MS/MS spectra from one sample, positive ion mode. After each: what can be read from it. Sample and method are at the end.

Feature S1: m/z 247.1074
ions = [(230.1052,100,"C13H14N2O2+•"),(187.0867,63,"C11H11N2O+ loss of C2H4O2"),(146.0606,51,"C9H8NO+ loss of C4H7NO2"),(247.1079,47,"C13H15N2O3+ precursor"),(119.0499,13),(176.0713,11),(203.0813,10,"C11H11N2O2+ loss of C2H4O"),(132.0441,5,"C8H6NO+ loss of C5H9NO2"),(229.0968,5,"C13H13N2O2+ loss of H2O"),(161.0707,4,"C9H9N2O+ loss of C4H6O2"),(163.0626,4),(122.0595,4),(84.0808,4),(143.9371,4)]
Likely formula C13H14N2O3 ([M+H]+, ion C13H15N2O3+). RT = 189 s.
Ranked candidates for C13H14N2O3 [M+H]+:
  CC(=O)c1c(C)n([O-])c2cc(C)c(C)cc2[n+]1=O: 0.19
  other: 0.81

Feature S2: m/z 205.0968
ions = [(146.0606,100,"C9H8NO+ loss of C2H5NO"),(118.0655,64,"C8H8N+ (*c1c[nH]c2ccccc12)"),(144.0808,26,"C10H10N+ loss of CH3NO2"),(132.0807,20,"C9H10N+ (*Cc1c[nH]c2ccccc12)"),(188.0710,16,"C11H10NO2+ loss of NH3"),(170.0601,13,"C11H8NO+ loss of H2O + NH3"),(159.0914,9,"C10H11N2+ tryptophan immonium"),(143.0731,8),(142.0662,7),(115.0544,5,"C9H7+ loss of C2H6N2O2"),(130.0653,4,"C9H8N+ indolylmethyl (quinolinium)"),(117.0694,4,"C9H9+ loss of C2H4N2O2"),(117.0571,2),(91.0545,2,"C7H7+ loss of C4H6N2O2")]
Neutral formula C11H12N2O2 ([M+H]+); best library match Tryptophan, SMILES NC(Cc1c[nH]c2ccccc12)C(=O)O. (Organoheterocyclic compounds > Indoles and derivatives). RT = 168 s

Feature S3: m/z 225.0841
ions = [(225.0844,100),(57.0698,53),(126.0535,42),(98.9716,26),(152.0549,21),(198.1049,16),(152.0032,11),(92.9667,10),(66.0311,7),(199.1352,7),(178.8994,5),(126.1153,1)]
Unassigned. RT = 166 s

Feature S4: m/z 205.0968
ions = [(115.0541,100,"C9H7+ loss of C2H6N2O2"),(91.0543,80,"C7H7+ loss of C4H6N2O2"),(118.0650,79,"C8H8N+ (*c1c[nH]c2ccccc12)"),(117.0576,60,"C8H7N+•"),(143.0729,31,"C10H9N+•"),(130.0643,23,"C9H8N+ indolylmethyl (quinolinium)"),(142.0645,20,"C10H8N+ loss of CH5NO2"),(116.0489,9),(132.0799,8,"C9H10N+ (*Cc1c[nH]c2ccccc12)"),(77.0379,7,"C6H5+ phenyl"),(105.0699,7,"C8H9+ loss of C3H4N2O2"),(116.0607,7),(127.0534,7,"C10H7+ loss of CH6N2O2"),(103.0538,7,"C8H7+ loss of C3H6N2O2")]
Tryptophan, C11H12N2O2, [M+H]+, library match (level 2). SMILES NC(Cc1c[nH]c2ccccc12)C(=O)O. Belongs to Organoheterocyclic compounds / Indoles and derivatives. RT = 167 s

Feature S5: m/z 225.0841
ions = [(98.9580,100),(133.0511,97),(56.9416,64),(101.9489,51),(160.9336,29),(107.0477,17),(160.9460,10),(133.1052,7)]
Unknown. RT = 165 s

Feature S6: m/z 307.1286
ions = [(307.1284,100,"C15H19N2O5+ precursor"),(261.1225,66,"C14H17N2O3+ loss of CH2O2"),(177.0657,35,"C9H9N2O2+ loss of C6H10O3"),(215.1185,30,"C13H15N2O+ loss of C2H4O4"),(216.1250,26,"C13H16N2O+•"),(290.1259,22,"C15H18N2O4+•"),(160.0630,15,"C9H8N2O+•"),(85.0633,8),(188.0939,8,"C11H12N2O+•"),(43.0173,7,"C2H3O+"),(174.0768,7),(57.0342,7,"C3H5O+"),(202.1095,6),(289.1226,5)]
Ion formula probably C15H19N2O5+. RT = 179 s

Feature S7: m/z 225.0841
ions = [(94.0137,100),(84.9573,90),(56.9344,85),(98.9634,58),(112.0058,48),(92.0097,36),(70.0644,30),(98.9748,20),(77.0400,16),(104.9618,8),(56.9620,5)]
Unknown. RT = 162 s

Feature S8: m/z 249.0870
ions = [(232.0841,100,"C12H12N2O3+•"),(187.0865,26,"C11H11N2O+ loss of CH2O3"),(249.0869,25,"C12H13N2O4+ precursor"),(160.0750,9,"C10H10NO+ loss of C2H3NO3"),(122.0597,4),(148.0758,3),(84.0445,3),(175.0853,3),(198.9268,3),(44.0501,3),(54.0333,3),(161.0739,3),(68.0493,3),(232.0410,3)]
Likely formula C12H12N2O4 ([M+H]+, ion C12H13N2O4+). RT = 164 s

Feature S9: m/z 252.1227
ions = [(188.1067,100,"C12H14NO+ loss of CH2O2 + H2O"),(206.1168,97,"C12H16NO2+ loss of CH2O2"),(149.0956,60,"C10H13O+ loss of C3H5NO3"),(107.0487,58,"C7H7O+ loss of C6H11NO3"),(134.0598,44,"C8H8NO+ loss of C5H10O3"),(84.0799,42,"C5H10N+ loss of C8H8O4"),(133.0509,21,"C8H7NO+•"),(173.0831,13,"C11H11NO+•"),(72.0806,13,"C4H10N+ loss of C9H8O4"),(135.0418,6),(151.0596,5),(146.0602,5,"C9H8NO+ loss of C4H10O3"),(159.0679,5),(105.0678,4)]
Likely formula C13H17NO4 ([M+H]+, ion C13H18NO4+). RT = 162 s

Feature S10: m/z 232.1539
ions = [(232.1538,100,"C11H22NO4+ precursor"),(85.0278,48,"C4H5O2+ loss of C7H17NO2"),(173.0807,31,"C8H13O4+ loss of C3H9N"),(60.0803,17,"C3H10N+ loss of C8H12O4"),(186.0777,9),(72.0812,8,"C4H10N+ loss of C7H12O4"),(71.0483,7,"C4H7O+ loss of C7H15NO3"),(191.0210,6),(83.0478,4),(134.0603,3,"C8H8NO+ loss of C3H14O3"),(119.0805,2),(176.0695,2),(120.0884,1)]
CAR 4:0, C11H21NO4, [M+H]+; acylcarnitine by its class-specific fragments. Branching and the place of the chain on the backbone are not determined. RT = 167 s

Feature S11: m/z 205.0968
ions = [(118.0652,100,"C8H8N+ (*c1c[nH]c2ccccc12)"),(91.0544,84,"C7H7+ loss of C4H6N2O2"),(115.0542,75,"C9H7+ loss of C2H6N2O2"),(117.0573,53,"C8H7N+•"),(143.0732,38,"C10H9N+•"),(130.0653,27,"C9H8N+ indolylmethyl (quinolinium)"),(142.0647,15,"C10H8N+ loss of CH5NO2"),(132.0809,12,"C9H10N+ (*Cc1c[nH]c2ccccc12)"),(116.0614,9),(116.0497,8,"C8H6N+ (*c1c[nH]c2ccccc12)"),(144.0809,7,"C10H10N+ loss of CH3NO2"),(77.0388,7),(90.0456,6),(127.0543,5,"C10H7+ loss of CH6N2O2")]
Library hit: Tryptophan; C11H12N2O2; [M+H]+; c12ccccc1c(CC(N)C(=O)O)c[nH]2. A positional isomer or stereoisomer could give the same spectrum. (Organoheterocyclic compounds > Indoles and derivatives). RT = 169 s

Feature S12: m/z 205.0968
ions = [(146.0603,100,"C9H8NO+ loss of C2H5NO"),(118.0648,64,"C8H8N+ (*c1c[nH]c2ccccc12)"),(144.0806,29,"C10H10N+ loss of CH3NO2"),(132.0804,20,"C9H10N+ (*Cc1c[nH]c2ccccc12)"),(170.0594,14,"C11H8NO+ loss of H2O + NH3"),(159.0908,13,"C10H11N2+ tryptophan immonium"),(188.0704,13,"C11H10NO2+ loss of NH3"),(143.0732,10),(115.0537,7,"C9H7+ loss of C2H6N2O2"),(142.0646,6,"C10H8N+ loss of CH5NO2"),(130.0647,6,"C9H8N+ indolylmethyl (quinolinium)"),(117.0686,5,"C9H9+ loss of C2H4N2O2"),(91.0540,5,"C7H7+ loss of C4H6N2O2"),(127.0538,5)]
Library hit: Tryptophan; C11H12N2O2; [M+H]+; NC(Cc1c[nH]c2ccccc12)C(=O)O. Class: Organoheterocyclic compounds / Indoles and derivatives. RT = 172 s

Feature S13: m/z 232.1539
ions = [(85.0282,100,"C4H5O2+ loss of C7H17NO2"),(43.0536,16,"C3H7+ loss of C8H15NO4"),(57.0333,11,"C3H5O+ loss of C8H17NO3"),(60.0798,7,"C3H10N+ loss of C8H12O4"),(84.0805,5,"C5H10N+ loss of C6H12O4"),(120.0443,4),(67.0543,3),(131.0490,2)]
Ion formula C11H22NO4+; adduct and structure open. Likely class: Fatty Acyls. RT = 162 s

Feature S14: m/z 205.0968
ions = [(188.0703,100,"C11H10NO2+ loss of NH3"),(146.0595,45,"C9H8NO+ loss of C2H5NO"),(159.0914,10,"C10H11N2+ loss of CH2O2"),(118.0651,7,"C8H8N+ loss of C3H5NO2"),(144.0801,6,"C10H10N+ loss of CH3NO2"),(170.0596,5,"C11H8NO+ loss of H2O + NH3"),(132.0798,4,"C9H10N+ loss of C2H3NO2"),(205.0972,3,"C11H13N2O2+ precursor")]
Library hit: Tryptophan; C11H12N2O2; [M+H]+; NC(Cc1c[nH]c2ccccc12)C(=O)O. Alternative with the same formula: O=C(O)CNCc1c[nH]c2ccccc12. Belongs to Organoheterocyclic compounds / Indoles and derivatives. RT = 173 s

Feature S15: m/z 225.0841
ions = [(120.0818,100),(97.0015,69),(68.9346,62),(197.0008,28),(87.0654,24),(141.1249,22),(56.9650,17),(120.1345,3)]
Unassigned. RT = 169 s

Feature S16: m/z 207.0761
ions = [(190.0737,100,"C10H10N2O2+•"),(207.0759,82,"C10H11N2O3+ precursor"),(120.0440,40,"C7H6NO+ loss of C3H5NO2"),(173.0710,21),(148.0639,8),(165.0652,5,"C8H9N2O2+ loss of C2H2O"),(84.9588,5),(118.0277,4),(121.0292,3),(138.0544,3),(115.0204,3)]
Likely formula C10H10N2O3 ([M+H]+, ion C10H11N2O3+). RT = 181 s.
Ranked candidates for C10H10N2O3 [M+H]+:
  mequidox, Cc1c(CO)[n+]([O-])c2ccccc2[n+]1[O-]: 0.27
  other: 0.73

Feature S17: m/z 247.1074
ions = [(119.0491,100,"C8H7O+ loss of C5H8N2O2"),(146.0601,88,"C9H8NO+ loss of C4H7NO2"),(118.0648,48,"C8H8N+ loss of C5H7NO3"),(91.0545,24,"C7H7+ loss of C6H8N2O3"),(128.0481,14),(77.0388,14,"C6H5+ loss of C7H10N2O3"),(116.0499,12,"C8H6N+ loss of C5H9NO3"),(107.0493,11,"C7H7O+ loss of C6H8N2O2"),(117.0571,11,"C8H7N+•"),(118.0419,9),(103.0544,7,"C8H7+ loss of C5H8N2O3"),(147.0637,7),(189.0658,7,"C10H9N2O2+ loss of C3H6O"),(187.0843,6)]
Likely formula C13H14N2O3 ([M+H]+, ion C13H15N2O3+). RT = 189 s

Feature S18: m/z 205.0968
ions = [(146.0603,100,"C9H8NO+ loss of C2H5NO"),(118.0649,59,"C8H8N+ (*c1c[nH]c2ccccc12)"),(144.0804,36,"C10H10N+ loss of CH3NO2"),(132.0803,24,"C9H10N+ (*Cc1c[nH]c2ccccc12)"),(188.0703,20,"C11H10NO2+ loss of NH3"),(170.0602,14,"C11H8NO+ loss of H2O + NH3"),(74.0235,11,"C2H4NO2+ loss of C9H9N"),(117.0699,10,"C9H9+ loss of C2H4N2O2"),(159.0928,9),(143.0716,6),(142.0645,5,"C10H8N+ loss of CH5NO2"),(115.0540,5,"C9H7+ loss of C2H6N2O2"),(91.0547,3,"C7H7+ loss of C4H6N2O2"),(72.0805,3)]
Putatively Tryptophan (C11H12N2O2, [M+H]+): NC(Cc1c[nH]c2ccccc12)C(=O)O. Class: Organoheterocyclic compounds > Indoles and derivatives. RT = 174 s

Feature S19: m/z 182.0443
ions = [(119.0360,100,"C7H5NO+•"),(65.0378,14,"C5H5+ loss of C3H3NO4"),(93.0328,12,"C6H5O+ loss of C2H3NO3"),(122.9478,8),(118.0282,5,"C7H4NO+ loss of CH2O2 + H2O"),(140.9579,5),(136.0397,4,"C7H6NO2+ loss of CH2O2"),(53.9381,4),(135.0306,4),(121.0475,4),(137.0365,3),(90.0328,3),(112.0755,3),(56.9419,2)]
Likely formula C8H7NO4 ([M+H]+, ion C8H8NO4+). RT = 161 s.
Ranked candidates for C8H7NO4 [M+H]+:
  2-hydroxyimino-2-(2-hydroxyphenyl)acetic acid, O=C(O)C(=NO)c1ccccc1O: 0.14
  2-hydroxyimino-2-(4-hydroxyphenyl)acetic acid, O=C(O)C(=NO)c1ccc(O)cc1 (in silico): 0.05
  other: 0.81

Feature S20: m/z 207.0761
ions = [(190.0739,100,"C10H10N2O2+•"),(207.0762,81,"C10H11N2O3+ precursor"),(120.0440,27,"C7H6NO+ loss of C3H5NO2"),(173.0712,26),(133.0517,5),(43.0182,4,"C2H3O+ loss of C8H8N2O2"),(165.0656,4),(147.0568,3),(136.0757,3),(123.9861,3),(65.0371,3),(132.0432,3),(189.0668,3),(94.0406,3)]
Likely formula C10H10N2O3 ([M+H]+, ion C10H11N2O3+). RT = 180 s.
Ranked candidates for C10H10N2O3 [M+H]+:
  mequidox, Cc1c(CO)[n+]([O-])c2ccccc2[n+]1[O-]: 0.27
  other: 0.73

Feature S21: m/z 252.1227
ions = [(107.0489,100,"C7H7O+ loss of C6H11NO3"),(55.0537,24,"C4H7+ loss of C9H11NO4"),(133.0507,18),(56.0487,13,"C3H6N+ loss of C10H12O4"),(77.0375,12,"C6H5+ loss of C7H13NO4"),(79.0539,12,"C6H7+ loss of C7H11NO4"),(119.0479,10,"C8H7O+ loss of C5H11NO3"),(84.0806,10,"C5H10N+ loss of C8H8O4"),(134.0584,7),(72.0806,6,"C4H10N+ loss of C9H8O4"),(116.0488,5,"C8H6N+ loss of C5H12O4"),(104.0502,5,"C7H6N+ loss of C6H12O4"),(91.0531,4,"C7H7+ loss of C6H11NO4"),(94.0650,4)]
Likely formula C13H17NO4 ([M+H]+, ion C13H18NO4+). RT = 162 s

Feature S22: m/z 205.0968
ions = [(118.0650,100,"C8H8N+ loss of C3H5NO2"),(115.0539,70,"C9H7+ loss of C2H6N2O2"),(91.0544,62,"C7H7+ loss of C4H6N2O2"),(117.0576,47,"C8H7N+•"),(130.0657,33,"C9H8N+ loss of C2H5NO2"),(143.0725,26,"C10H9N+•"),(142.0654,20,"C10H8N+ loss of CH5NO2"),(127.0540,13,"C10H7+ loss of CH6N2O2"),(116.0612,13,"C9H8+•"),(103.0532,11,"C8H7+ loss of C3H6N2O2"),(116.0496,10,"C8H6N+ loss of C3H7NO2"),(90.0457,9),(132.0799,9,"C9H10N+ loss of C2H3NO2"),(77.0384,9,"C6H5+ loss of C5H8N2O2")]
Likely formula C11H12N2O2 ([M+H]+, ion C11H13N2O2+). RT = 174 s.
Ranked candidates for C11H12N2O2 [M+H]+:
  Tryptophan, NC(Cc1c[nH]c2ccccc12)C(=O)O: 0.30
  other: 0.70

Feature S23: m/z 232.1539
ions = [(85.0281,100,"C4H5O2+ loss of C7H17NO2"),(57.0331,39,"C3H5O+ loss of C8H17NO3"),(43.0536,19,"C3H7+ loss of C8H15NO4"),(60.0805,10,"C3H10N+ loss of C8H12O4"),(84.0809,5,"C5H10N+ loss of C6H12O4"),(71.0481,5,"C4H7O+ loss of C7H15NO3"),(41.0376,3),(104.0455,3),(160.0229,3),(132.0434,2)]
Ion formula C11H22NO4+; adduct and structure open. Likely class: Fatty Acyls. RT = 163 s

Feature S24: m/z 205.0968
ions = [(118.0654,100,"C8H8N+ (*c1c[nH]c2ccccc12)"),(115.0544,93,"C9H7+ loss of C2H6N2O2"),(91.0544,83,"C7H7+ loss of C4H6N2O2"),(117.0578,63,"C8H7N+•"),(143.0732,41,"C10H9N+•"),(142.0653,28,"C10H8N+ loss of CH5NO2"),(130.0651,19,"C9H8N+ indolylmethyl (quinolinium)"),(116.0608,11),(103.0539,10,"C8H7+ loss of C3H6N2O2"),(116.0492,9),(77.0395,9),(65.0386,8,"C5H5+ loss of C6H8N2O2"),(127.0543,7,"C10H7+ loss of CH6N2O2"),(90.0463,6)]
[M+H]+, C11H12N2O2, NC(Cc1c[nH]c2ccccc12)C(=O)O, Tryptophan [level 2] A positional isomer or stereoisomer could give the same spectrum. Class: Organoheterocyclic compounds / Indoles and derivatives. RT = 168 s

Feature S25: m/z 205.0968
ions = [(146.0602,100,"C9H8NO+ loss of C2H5NO"),(118.0649,67,"C8H8N+ (*c1c[nH]c2ccccc12)"),(144.0803,34,"C10H10N+ loss of CH3NO2"),(170.0602,20,"C11H8NO+ loss of H2O + NH3"),(132.0800,19,"C9H10N+ (*Cc1c[nH]c2ccccc12)"),(159.0918,13,"C10H11N2+ tryptophan immonium"),(188.0703,11,"C11H10NO2+ loss of NH3"),(143.0735,10,"C10H9N+•"),(142.0657,10,"C10H8N+ loss of CH5NO2"),(130.0656,10,"C9H8N+ indolylmethyl (quinolinium)"),(117.0690,8,"C9H9+ loss of C2H4N2O2"),(115.0537,4,"C9H7+ loss of C2H6N2O2"),(74.0237,3,"C2H4NO2+ loss of C9H9N"),(91.0545,3,"C7H7+ loss of C4H6N2O2")]
Neutral formula C11H12N2O2 ([M+H]+); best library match Tryptophan, SMILES NC(Cc1c[nH]c2ccccc12)C(=O)O. Compound class: Organoheterocyclic compounds > Indoles and derivatives. RT = 166 s

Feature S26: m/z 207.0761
ions = [(120.0442,100,"C7H6NO+ loss of C3H5NO2"),(43.0175,63,"C2H3O+ loss of C8H8N2O2"),(65.0387,63,"C5H5+ loss of C5H6N2O3"),(105.0335,52,"C7H5O+ loss of C3H6N2O2"),(173.0697,29),(133.0511,27,"C8H7NO+•"),(91.0547,26,"C7H7+ loss of C3H4N2O3"),(146.0589,25,"C9H8NO+ loss of CH3NO2"),(105.0567,23,"C7H7N+•"),(119.0490,21,"C8H7O+ loss of C2H4N2O2"),(77.0396,15),(134.0608,12),(136.0367,10),(89.0379,9,"C7H5+ loss of C3H6N2O3")]
Ion formula C10H11N2O3+; adduct and structure open. RT = 181 s

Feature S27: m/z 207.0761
ions = [(120.0440,100,"C7H6NO+ loss of C3H5NO2"),(105.0337,48,"C7H5O+ loss of C3H6N2O2"),(65.0387,27,"C5H5+ loss of C5H6N2O3"),(119.0482,26,"C8H7O+ loss of C2H4N2O2"),(133.0526,24,"C8H7NO+•"),(146.0605,17,"C9H8NO+ loss of CH3NO2"),(132.0438,17,"C8H6NO+ loss of C2H5NO2"),(91.0547,16,"C7H7+ loss of C3H4N2O3"),(93.0335,14,"C6H5O+ loss of C4H6N2O2"),(92.0502,13,"C6H6N+ loss of C4H5NO3"),(84.9599,9),(43.0172,7,"C2H3O+ loss of C8H8N2O2"),(90.0450,6),(121.0285,6,"C7H5O2+ loss of C3H6N2O")]
Ion formula C10H11N2O3+; adduct and structure open. RT = 179 s

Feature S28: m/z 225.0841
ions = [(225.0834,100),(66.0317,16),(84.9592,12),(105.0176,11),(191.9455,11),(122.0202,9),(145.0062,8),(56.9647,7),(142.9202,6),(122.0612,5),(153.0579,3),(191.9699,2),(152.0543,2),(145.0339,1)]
Unassigned. RT = 165 s

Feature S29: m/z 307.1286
ions = [(307.1298,100,"C15H19N2O5+ precursor"),(261.1234,64,"C14H17N2O3+ loss of CH2O2"),(290.1260,40,"C15H18N2O4+•"),(177.0656,31,"C9H9N2O2+ loss of C6H10O3"),(215.1180,28,"C13H15N2O+ loss of C2H4O4"),(216.1241,21,"C13H16N2O+•"),(84.9598,14),(218.0107,10),(160.0633,8,"C9H8N2O+•"),(202.1096,7,"C12H14N2O+•"),(180.0219,6),(67.0526,6),(243.1131,6,"C14H15N2O2+ loss of CH2O2 + H2O"),(204.0938,5)]
Ion formula probably C15H19N2O5+. RT = 180 s

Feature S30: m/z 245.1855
ions = [(44.0494,100,"C2H6N+"),(69.0694,74,"C5H9+ loss of C7H16N2O3"),(41.0384,69,"C3H5+"),(86.0962,58,"C5H12N+ loss of C7H13NO3"),(132.0439,15),(144.0428,15),(100.0763,14,"C5H10NO+ loss of C7H15NO2"),(80.0495,11,"C5H6N+ loss of C7H19NO3"),(45.0524,7),(45.0318,7),(67.0546,6,"C5H7+ loss of C7H18N2O3"),(203.0952,5),(169.0856,5),(169.0366,4)]
Likely formula C12H24N2O3 ([M+H]+, ion C12H25N2O3+). Likely class: Carboxylic acids and derivatives. RT = 186 s

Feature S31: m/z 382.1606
ions = [(119.0809,100,"C4H11N2O2+"),(231.0968,94,"C9H15N2O5+ loss of C8H9NO2"),(142.0498,74,"C6H8NO3+"),(171.0761,69,"C7H11N2O3+"),(185.0911,61,"C8H13N2O3+ loss of C9H11NO4"),(59.0602,58,"C2H7N2+"),(364.1497,57,"C17H22N3O6+ loss of H2O"),(190.0853,31,"C11H12NO2+ loss of C6H12N2O5"),(264.0862,25,"C13H14NO5+ loss of C4H10N2O2"),(304.1270,18,"C15H18N3O4+ loss of C2H6O3"),(114.0546,16,"C5H8NO2+"),(218.0807,16,"C12H12NO3+ loss of C5H12N2O4"),(143.0808,12,"C6H11N2O2+"),(125.0708,12,"C6H9N2O+")]
Likely formula C17H23N3O7 ([M+H]+, ion C17H24N3O7+). Likely class: Carboxylic acids and derivatives. RT = 165 s

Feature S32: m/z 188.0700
ions = [(91.0546,100,"C7H7+ loss of C4H3NO2"),(115.0548,69,"C9H7+ loss of C2H3NO2"),(143.0727,54,"C10H9N+•"),(117.0566,40,"C8H7N+•"),(142.0643,37,"C10H8N+ loss of CH2O2"),(78.0329,36,"C5H4N+ loss of C6H6O2"),(89.0376,27,"C7H5+ loss of C4H5NO2"),(65.0385,26,"C5H5+ loss of C6H5NO2"),(56.0495,26),(81.9590,17),(131.9859,14),(55.9343,7),(78.0491,7),(103.0552,5)]
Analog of Indole-3-carboxylic acid (O=C(O)c1c[nH]c2ccccc12); mass difference +26.0157, +C2H2. Ion C11H10NO2+, neutral C11H9NO2. Treat the relationship as a lead only. RT = 175 s

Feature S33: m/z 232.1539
ions = [(85.0278,100,"C4H5O2+ loss of C7H17NO2"),(57.0329,21,"C3H5O+ loss of C8H17NO3"),(43.0533,17,"C3H7+ loss of C8H15NO4"),(60.0803,11,"C3H10N+ loss of C8H12O4"),(119.0476,7),(41.0378,6,"C3H5+ loss of C8H17NO4"),(105.0697,5,"C8H9+ loss of C3H13NO4"),(122.0592,4,"C7H8NO+ loss of C4H14O3"),(132.0672,4),(85.0776,4),(59.0717,3),(91.0539,3)]
Ion formula C11H22NO4+; adduct and structure open. Likely class: Fatty Acyls. RT = 165 s

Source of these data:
Species: Aspergillus section Flavi
MS platform: Agilent Quadrupole Time-of-Flight LC/MS
Preparation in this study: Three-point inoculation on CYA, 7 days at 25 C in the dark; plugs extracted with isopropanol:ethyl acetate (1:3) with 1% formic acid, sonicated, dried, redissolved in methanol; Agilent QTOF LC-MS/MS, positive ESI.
Material: agar culture plugs
Time: 7 days
Medium: Czapek yeast agar (CYA)
Extract: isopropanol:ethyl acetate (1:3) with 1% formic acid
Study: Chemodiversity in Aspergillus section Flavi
